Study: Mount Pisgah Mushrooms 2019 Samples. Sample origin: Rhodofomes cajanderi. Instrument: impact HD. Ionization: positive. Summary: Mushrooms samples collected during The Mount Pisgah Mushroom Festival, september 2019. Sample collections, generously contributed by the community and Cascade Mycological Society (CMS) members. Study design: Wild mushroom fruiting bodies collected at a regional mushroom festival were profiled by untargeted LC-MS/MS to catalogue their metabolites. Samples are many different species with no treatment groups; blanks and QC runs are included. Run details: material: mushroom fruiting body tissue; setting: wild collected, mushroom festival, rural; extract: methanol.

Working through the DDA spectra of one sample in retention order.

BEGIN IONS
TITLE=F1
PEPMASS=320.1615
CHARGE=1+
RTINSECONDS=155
72.0502 2
119.0102 2
120.0559 10 C6H6N3+
121.0768 1
132.0783 6
136.0386 100 C7H6NO2+
137.0409 5
146.0951 1
159.0919 5 C10H11N2+
219.1169 2
258.1213 4
276.1328 2
302.1501 11 C16H20N3O3+ (H2O lost)
303.1537 1
320.1610 27 C16H22N3O4+ precursor
END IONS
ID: C16H22N3O4+ fits the precursor and fragments; [M+H]+ of C16H21N3O4. Structure not assigned.

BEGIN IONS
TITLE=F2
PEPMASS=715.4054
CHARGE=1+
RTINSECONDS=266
449.3342 3
450.3390 1
455.3366 1
467.3472 2
472.3451 1
473.3502 1
493.3267 5 C30H46NaO4+
494.3293 1
553.3477 100 C32H50NaO6+
554.3524 35
555.3552 8
655.3827 2
713.3842 1
715.4050 100 C38H60NaO11+ precursor
END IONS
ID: C38H60NaO11+; most likely C38H60O11 as [M+Na]+. No structure assigned.

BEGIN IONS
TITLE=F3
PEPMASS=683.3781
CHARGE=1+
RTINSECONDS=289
444.3099 4
444.8110 3
447.3178 2
453.3232 1
466.3057 4
466.8080 2
467.3088 1
471.3333 1
488.3012 4
488.8021 2
489.3058 1
491.3098 3
492.3123 1
518.3118 2
518.8151 1
548.3230 3
548.8246 3
549.3246 1
551.3328 100 C32H48NaO6+
552.3360 39
553.3387 7
554.3409 1
683.3778 20 C37H56NaO10+ precursor
END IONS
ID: C37H56NaO10+; most likely C37H56O10 as [M+Na]+. No structure assigned.

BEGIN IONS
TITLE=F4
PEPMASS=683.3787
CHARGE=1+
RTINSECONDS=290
444.3109 1
447.3210 2
453.3264 1
491.3097 4
549.3207 1
551.3329 100 C32H48NaO6+
552.3362 38
553.3414 9
554.3485 1
683.3764 18 C37H56NaO10+ precursor
END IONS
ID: C37H56NaO10+; most likely C37H56O10 as [M+Na]+. No structure assigned.
